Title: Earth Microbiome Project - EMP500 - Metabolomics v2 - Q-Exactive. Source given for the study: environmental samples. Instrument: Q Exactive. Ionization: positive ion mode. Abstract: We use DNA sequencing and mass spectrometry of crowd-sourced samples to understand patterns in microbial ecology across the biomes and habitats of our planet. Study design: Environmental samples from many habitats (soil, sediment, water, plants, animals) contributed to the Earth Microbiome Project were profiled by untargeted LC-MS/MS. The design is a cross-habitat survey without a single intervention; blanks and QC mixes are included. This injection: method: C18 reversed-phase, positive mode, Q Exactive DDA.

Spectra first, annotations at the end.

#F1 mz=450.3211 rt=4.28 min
Dominant, > 50 %:
243.174 [C17H23O+]
Major, 15–50 %:
121.065 [C8H9O+]; 159.080 [C11H11O+]
Minor, 4–15 %:
260.201 [C17H26NO+]; 105.070 [C8H9+]; 450.326 [C26H44NO5+ (precursor)]; 173.117 [C9H17O3+]; 190.159 [C13H20N+]; 158.073 [C11H10O+•]; 135.080 [C9H11O+]; 109.101 [C8H13+]; 138.091 [C8H12NO+]; 67.055 [C5H7+]; 133.065 [C9H9O+]; 81.070 [C6H9+]; 145.065 [C10H9O+]; 173.096 [C12H13O+]; 432.316
Trace, ≤ 4 %:
155.107; 97.101; 397.275; 277.217; 125.096; 95.085; 147.080; 229.158; 83.086; 206.154; 93.070; 415.287; 79.054; 55.055; 211.133; 187.111; 69.070; 171.080
#F2 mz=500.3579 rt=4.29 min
Dominant, > 50 %:
214.144 [C11H20NO3+]; 500.361 [C27H50NO7+ (precursor)]; 211.133 [C12H19O3+]; 172.133 [C9H18NO2+]
Major, 15–50 %:
182.154 [C11H20NO+]; 196.133 [C11H18NO2+]; 312.217 [C17H30NO4+]; 370.258 [C20H36NO5+]; 296.222 [C17H30NO3+]; 109.101 [C8H13+]; 154.123 [C9H16NO+]; 482.351; 198.149 [C11H20NO2+]; 293.211 [C18H29O3+]; 125.096 [C8H13O+]; 193.122 [C12H17O2+]; 200.164 [C11H22NO2+]; 216.160 [C11H22NO3+]
Minor, 4–15 %:
142.123 [C8H16NO+]; 97.101 [C7H13+]; 314.232 [C17H32NO4+]; 144.081 [C10H10N+]; 180.138 [C11H18NO+]; 278.212 [C17H28NO2+]; 67.054 [C5H7+]; 352.247; 84.081 [C5H10N+]; 99.080 [C6H11O+]; 86.096 [C5H12N+]; 283.191; 173.117 [C9H17O3+]; 139.112 [C9H15O+]; 464.338 [C27H46NO5+]; 83.085 [C6H11+]; 71.086 [C5H11+]; 69.070 [C5H9+]
#F3 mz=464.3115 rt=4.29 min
Dominant, > 50 %:
464.311 [C25H42N3O5+ (precursor)]
Major, 15–50 %:
154.097 [C7H12N3O+]; 95.060 [C5H7N2+]
Minor, 4–15 %:
121.065 [C8H9O+]; 405.275 [C23H37N2O4+]; 113.071 [C5H9N2O+]; 139.112 [C9H15O+]; 136.087 [C7H10N3+]; 112.087 [C5H10N3+]; 422.302; 93.070 [C7H9+]; 71.086 [C5H11+]
Trace, ≤ 4 %:
446.298; 109.101 [C8H13+]; 95.085 [C7H11+]; 67.054 [C5H7+]; 83.049 [C5H7O+]; 79.054 [C6H7+]; 99.080 [C6H11O+]; 81.070 [C6H9+]; 105.070 [C8H9+]; 293.211 [C18H29O3+]; 152.107 [C9H14NO+]; 125.096 [C8H13O+]; 84.081 [C5H10N+]; 83.086 [C6H11+]; 173.117 [C9H17O3+]; 69.070 [C5H9+]; 333.204; 308.186 [C17H26NO4+]; 55.055 [C4H7+]; 81.034 [C5H5O+]; 70.065 [C4H8N+]; 278.174 [C16H24NO3+]; 119.086 [C9H11+]; 121.101
#F4 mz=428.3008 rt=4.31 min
Dominant, > 50 %:
116.071 [C5H10NO2+]; 118.086 [C5H12NO2+]; 70.065 [C4H8N+]
Major, 15–50 %:
100.076 [C5H10NO+]; 72.081 [C4H10N+]; 293.211 [C18H29O3+]; 168.174 [C11H22N+]; 226.180 [C13H24NO2+]; 101.060 [C5H9O2+]; 272.185 [C14H26NO4+]; 142.086 [C7H12NO2+]; 364.304; 71.086 [C5H11+]; 121.065 [C8H9O+]
Minor, 4–15 %:
314.196 [C16H28NO5+]; 298.201 [C16H28NO4+]; 173.117 [C9H17O3+]; 139.112 [C9H15O+]; 81.070 [C6H9+]; 95.086 [C7H11+]; 84.081 [C5H10N+]; 109.101 [C8H13+]; 99.081 [C6H11O+]; 86.097 [C5H12N+]; 242.175 [C13H24NO3+]; 67.055 [C5H7+]; 93.070 [C7H9+]; 382.294 [C22H40NO4+]; 55.055 [C4H7+]; 410.283; 151.112 [C10H15O+]; 144.102 [C7H14NO2+]; 290.210; 69.070 [C5H9+]; 115.086; 126.091 [C7H12NO+]
#F5 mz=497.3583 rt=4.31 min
Dominant, > 50 %:
497.358 [C27H49N2O6+ (precursor)]
Major, 15–50 %:
479.348 [C27H47N2O5+]
Minor, 4–15 %:
461.337 [C27H45N2O4+]; 307.238 [C18H31N2O2+]; 237.160 [C13H21N2O2+]; 293.222 [C17H29N2O2+]; 289.227 [C18H29N2O+]
Trace, ≤ 4 %:
191.154 [C12H19N2+]; 443.324; 323.235; 247.216 [C16H27N2+]; 219.150 [C13H19N2O+]; 70.065 [C4H8N+]; 84.081 [C5H10N+]; 275.211 [C17H27N2O+]; 305.222; 480.348; 379.259; 124.112; 72.081; 86.097; 81.070; 295.236; 461.270; 261.230; 310.239; 173.117
#F6 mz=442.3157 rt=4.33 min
Dominant, > 50 %:
86.096 [C5H12N+]
Major, 15–50 %:
132.102 [C6H14NO2+]; 84.081 [C5H10N+]
Minor, 4–15 %:
114.066; 275.201; 184.170 [C11H22NO+]; 293.211 [C18H29O3+]; 270.206 [C15H28NO3+]; 129.102; 396.308; 70.065 [C4H8N+]; 121.065 [C8H9O+]; 81.070 [C6H9+]; 130.086 [C6H12NO2+]; 67.054 [C5H7+]; 424.329; 105.070 [C8H9+]; 125.096 [C8H13O+]; 230.175 [C12H24NO3+]; 100.112 [C6H14N+]
Trace, ≤ 4 %:
119.085; 69.070; 252.195; 95.085; 83.086; 93.070; 79.054; 214.180; 158.118; 324.235; 109.101; 147.116; 107.086; 85.084; 97.101; 55.055
#F7 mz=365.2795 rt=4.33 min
Dominant, > 50 %:
347.269 [C21H35N2O2+]; 365.280 [C21H37N2O3+ (precursor)]
Minor, 4–15 %:
84.081 [C5H10N+]; 302.211 [C19H28NO2+]; 304.227 [C19H30NO2+]; 303.193; 329.259 [C21H33N2O+]; 123.091 [C7H11N2+]; 148.112 [C10H14N+]
Trace, ≤ 4 %:
251.175; 80.050; 265.191; 130.086; 209.128; 273.184; 277.190; 70.065; 72.081; 164.107; 123.080; 81.070; 107.086; 67.054; 91.054; 93.070; 146.096; 134.096; 247.180; 95.085; 105.070; 79.054; 120.081; 301.227; 294.243; 131.085; 86.096
#F8 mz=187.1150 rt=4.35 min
Dominant, > 50 %:
187.115 [C10H19OS+ (precursor)]; 81.070 [C6H9+]; 67.055 [C5H7+]; 87.026 [C4H7S+]
Major, 15–50 %:
155.089 [C9H15S+]
Minor, 4–15 %:
57.034 [C3H5O+]; 95.085 [C7H11+]; 113.042 [C6H9S+]; 170.112; 85.011 [C4H5S+]; 79.054 [C6H7+]; 55.055 [C4H7+]; 123.117 [C9H15+]; 69.070 [C5H9+]; 74.019; 103.021 [C4H7OS+]; 58.995 [C2H3S+]
Trace, ≤ 4 %:
93.070; 61.011; 96.093; 75.026; 71.086; 57.070; 117.037; 65.039; 82.078; 86.990; 71.049; 83.086; 115.021; 121.101; 83.049; 131.085; 172.091; 54.047; 53.039
#F9 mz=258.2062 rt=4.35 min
Dominant, > 50 %:
170.117 [C9H16NO2+]; 71.086 [C5H11+]; 240.196 [C14H26NO2+]
Major, 15–50 %:
88.112 [C5H14N+]; 152.107; 124.112
Minor, 4–15 %:
107.085; 212.201; 79.054; 258.208 [C14H28NO3+ (precursor)]; 125.096
Trace, ≤ 4 %:
86.096; 135.080 [C9H11O+]; 153.091; 67.055; 57.070 [C4H9+]; 97.101 [C7H13+]; 105.070; 83.086; 55.055 [C4H7+]; 81.070 [C6H9+]; 69.070 [C5H9+]; 184.132 [C10H18NO2+]; 109.101; 156.138 [C9H18NO+]
#F10 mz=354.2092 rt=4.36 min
Dominant, > 50 %:
294.243 [C18H32NO2+]; 130.123 [C7H16NO+]; 354.210 [C19H32NO3S+ (precursor)]
Major, 15–50 %:
100.112 [C6H14N+]; 277.216 [C18H29O2+]; 276.232 [C18H30NO+]; 336.197
Minor, 4–15 %:
95.086 [C7H11+]; 86.096 [C5H12N+]; 140.143 [C9H18N+]; 71.086 [C5H11+]; 81.070 [C6H9+]; 93.070 [C7H9+]; 97.101 [C7H13+]; 60.045 [C2H6NO+]; 67.055 [C5H7+]; 107.085 [C8H11+]; 177.127 [C12H17O+]; 55.055 [C4H7+]; 70.065 [C4H8N+]; 105.070 [C8H9+]; 336.254; 99.081 [C6H11O+]; 125.096 [C8H13O+]; 259.206 [C18H27O+]; 79.054 [C6H7+]; 69.070 [C5H9+]; 83.086 [C6H11+]; 114.128 [C7H16N+]; 161.132 [C12H17+]; 84.081 [C5H10N+]; 121.101; 147.117 [C11H15+]; 135.117 [C10H15+]; 154.122 [C9H16NO+]; 189.112
#F11 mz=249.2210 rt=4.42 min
Dominant, > 50 %:
249.220 [C17H29O+ (precursor)]
Major, 15–50 %:
95.085 [C7H11+]; 137.096 [C9H13O+]; 81.070 [C6H9+]; 67.055 [C5H7+]; 109.101 [C8H13+]; 231.211 [C17H27+]; 93.070 [C7H9+]; 123.080 [C8H11O+]
Minor, 4–15 %:
121.101; 107.085 [C8H11+]; 69.070 [C5H9+]; 119.085 [C9H11+]; 135.117 [C10H15+]; 97.065 [C6H9O+]; 55.055 [C4H7+]; 123.117 [C9H15+]; 133.101 [C10H13+]; 97.101 [C7H13+]; 79.054 [C6H7+]; 147.117 [C11H15+]; 149.132 [C11H17+]; 161.133 [C12H17+]; 83.086 [C6H11+]; 175.148 [C13H19+]; 165.127 [C11H17O+]; 91.054 [C7H7+]; 83.049 [C5H7O+]; 167.143 [C11H19O+]; 151.112 [C10H15O+]; 105.070 [C8H9+]; 55.018; 153.127 [C10H17O+]; 95.049 [C6H7O+]; 179.142 [C12H19O+]; 71.086
#F12 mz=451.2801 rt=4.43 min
Dominant, > 50 %:
451.278 [C24H39N2O6+ (precursor)]
Major, 15–50 %:
123.055 [C6H7N2O+]; 141.066 [C6H9N2O2+]
Minor, 4–15 %:
433.267; 81.034 [C5H5O+]; 67.055 [C5H7+]; 81.070 [C6H9+]; 97.101 [C7H13+]; 93.070 [C7H9+]; 55.055 [C4H7+]; 139.112 [C9H15O+]
Trace, ≤ 4 %:
71.086 [C5H11+]; 83.086 [C6H11+]; 79.054 [C6H7+]; 83.049 [C5H7O+]; 95.085 [C7H11+]; 125.096 [C8H13O+]; 119.085 [C9H11+]; 91.054 [C7H7+]; 105.070 [C8H9+]; 121.065 [C8H9O+]; 109.101 [C8H13+]; 81.045 [C4H5N2+]; 95.049 [C6H7O+]; 69.070 [C5H9+]; 99.080 [C6H11O+]; 107.085 [C8H11+]; 198.185 [C12H24NO+]; 193.122 [C12H17O2+]; 147.117 [C11H15+]; 70.065 [C4H8N+]; 263.183; 121.101; 131.086 [C10H11+]; 84.081 [C5H10N+]; 175.111 [C12H15O+]
#F13 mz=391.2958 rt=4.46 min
Dominant, > 50 %:
391.296 [C23H39N2O3+ (precursor)]; 373.285 [C23H37N2O2+]
Minor, 4–15 %:
219.185 [C14H23N2+]
Trace, ≤ 4 %:
72.081 [C4H10N+]; 70.065 [C4H8N+]; 84.081 [C5H10N+]; 149.108 [C9H13N2+]; 232.169 [C15H22NO+]; 149.023 [C8H5O3+]; 373.204; 355.274; 268.191; 81.070; 67.055; 71.086; 115.086; 262.180; 105.070; 86.096; 374.272; 95.085; 91.054; 69.070; 204.174; 165.139; 93.070; 149.096; 121.065; 205.170; 145.101; 208.157; 99.080; 109.101; 291.203; 120.081; 180.162
#F14 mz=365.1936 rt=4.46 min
Dominant, > 50 %:
303.193 [C17H28NaO3+]
Major, 15–50 %:
365.193 [C18H30NaO6+ (precursor)]; 347.183 [C18H28NaO5+]
Minor, 4–15 %:
347.269; 72.081; 319.153; 273.185 [C18H25O2+]; 70.065
Trace, ≤ 4 %:
123.091; 205.084; 84.081; 215.154; 107.085; 123.080; 81.070; 95.085; 71.086; 131.085; 99.080; 105.070; 91.054; 348.290; 121.065; 67.054; 251.175; 255.174; 317.209; 294.242; 147.080; 79.054; 151.111; 109.101; 157.101; 245.189; 93.070; 69.070
#F15 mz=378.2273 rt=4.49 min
Dominant, > 50 %:
160.112 [C11H14N+]; 378.227 [C21H32NO5+ (precursor)]; 286.180 [C18H24NO2+]
Major, 15–50 %:
258.185 [C17H24NO+]
Minor, 4–15 %:
246.112 [C14H16NO3+]; 84.081 [C5H10N+]; 360.216 [C21H30NO4+]; 172.076 [C11H10NO+]; 361.286; 144.081 [C10H10N+]; 71.086 [C5H11+]; 304.191 [C18H26NO3+]; 146.096 [C10H12N+]; 280.155 [C15H22NO4+]; 188.107 [C12H14NO+]; 240.175 [C17H22N+]; 159.104
Trace, ≤ 4 %:
99.080; 290.211; 70.065; 81.070; 118.064; 158.096; 141.091; 268.170; 95.085; 55.055; 93.070; 192.175; 107.085; 360.289; 125.096; 206.118; 86.096; 360.256; 72.081
#F16 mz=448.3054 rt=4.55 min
Dominant, > 50 %:
121.065 [C8H9O+]
Major, 15–50 %:
448.305 [C26H42NO5+ (precursor)]; 292.190 [C17H26NO3+]
Minor, 4–15 %:
172.133 [C9H18NO2+]; 198.149 [C11H20NO2+]; 105.070 [C8H9+]; 322.201 [C18H28NO4+]; 71.086 [C5H11+]; 93.070 [C7H9+]; 318.206 [C19H28NO3+]
Trace, ≤ 4 %:
154.122; 99.080; 139.050; 138.091; 250.180; 328.247; 430.297; 137.046; 91.054; 180.102; 121.041; 67.055; 293.212; 212.164; 81.070; 60.045; 431.253; 164.106; 180.138; 109.101; 103.054; 125.096; 276.196; 97.101; 95.085; 202.143
#F17 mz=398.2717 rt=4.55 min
Dominant, > 50 %:
334.274 [C21H36NO2+]
Major, 15–50 %:
398.273 [C22H40NO3S+ (precursor)]; 236.164 [C14H22NO2+]
Minor, 4–15 %:
228.196 [C13H26NO2+]; 284.222 [C16H30NO3+]; 254.211 [C15H28NO2+]; 212.201 [C13H26NO+]; 380.315; 88.112 [C5H14N+]; 71.086 [C5H11+]; 293.210 [C18H29O3+]; 380.261 [C22H38NO2S+]; 67.055 [C5H7+]; 81.070 [C6H9+]; 114.128 [C7H16N+]; 222.149 [C13H20NO2+]; 272.222 [C15H30NO3+]; 139.112 [C9H15O+]; 86.096 [C5H12N+]; 352.321; 95.085 [C7H11+]; 192.174 [C13H22N+]; 226.217 [C14H28NO+]; 105.037 [C4H9OS+]; 200.201 [C12H26NO+]
Trace, ≤ 4 %:
105.070; 69.070; 93.070; 83.086; 109.101; 264.196; 268.228; 55.055; 182.190; 196.205; 107.085
#F18 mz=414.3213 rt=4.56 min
Dominant, > 50 %:
414.322 [C23H44NO5+ (precursor)]
Major, 15–50 %:
200.201 [C12H26NO+]; 272.222 [C15H30NO3+]
Minor, 4–15 %:
396.311 [C23H42NO4+]; 254.211 [C15H28NO2+]; 130.123 [C7H16NO+]; 88.112 [C5H14N+]; 121.065 [C8H9O+]; 71.086 [C5H11+]; 228.196 [C13H26NO2+]; 172.169 [C10H22NO+]; 57.070 [C4H9+]
Trace, ≤ 4 %:
280.228 [C17H30NO2+]; 126.128 [C8H16N+]; 298.238 [C17H32NO3+]; 81.070 [C6H9+]; 85.065 [C5H9O+]; 86.097 [C5H12N+]; 186.185 [C11H24NO+]; 84.081 [C5H10N+]; 95.085 [C7H11+]; 122.068; 258.206 [C14H28NO3+]; 125.096 [C8H13O+]; 93.070 [C7H9+]; 242.211 [C14H28NO2+]; 67.054 [C5H7+]; 99.080 [C6H11O+]; 70.065 [C4H8N+]; 182.191 [C12H24N+]; 109.101 [C8H13+]; 198.148 [C11H20NO2+]; 184.133 [C10H18NO2+]; 154.122 [C9H16NO+]; 170.190 [C11H24N+]; 55.055 [C4H7+]

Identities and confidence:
F1 (450.3211): Tentative composition C26H44NO5+.
F2 (500.3579): Tentative composition C27H50NO7+.
F3 (464.3115): C25H42N3O5+ fits the precursor and fragments; [M+H]+ of C25H41N3O5. Structure not assigned.
F4 (428.3008): Likely formula C23H41NO6 ([M+H]+, ion C23H42NO6+).
F5 (497.3583): Tentative composition C27H49N2O6+.
F6 (442.3157): Likely formula C24H43NO6 ([M+H]+, ion C24H44NO6+). Likely class: Carboxylic acids and derivatives.
F7 (365.2795): The ion is C21H37N2O3+.
F8 (187.1150): The ion is C10H19OS+.
F9 (258.2062): Level 3: related to the [M+H]+ ion of 3-hydroxynonanoyl amylamine, CCCCCCC(O)CC(=O)NCCCCC, with +O -H2 (+13.9793 Da). 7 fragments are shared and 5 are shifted. That gives C14H27NO3 ([M+H]+). The scaffold is a hypothesis.
F10 (354.2092): Tentative composition C19H32NO3S+.
F11 (249.2210): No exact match. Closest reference: b-Caryophyllene oxide, C=C1CCC2OC2(C)CCC2C1CC2(C)C ([M+H]+ 221.1900), shifted by +28.0313 (+C2H4). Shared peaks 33, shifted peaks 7. Formula C17H28O, [M+H]+.
F12 (451.2801): Level 4: C24H39N2O6+.
F13 (391.2958): Tentative composition C23H39N2O3+.
F14 (365.1936): Likely formula C18H30O6 ([M+Na]+, ion C18H30NaO6+).
F15 (378.2273): Likely formula C21H31NO5 ([M+H]+, ion C21H32NO5+).
F16 (448.3054): The ion is C26H42NO5+.
F17 (398.2717): Ion C22H40NO3S+; neutral C22H39NO3S, RDBE 4; structure open.
F18 (414.3213): Likely formula C23H43NO5 ([M+H]+, ion C23H44NO5+).
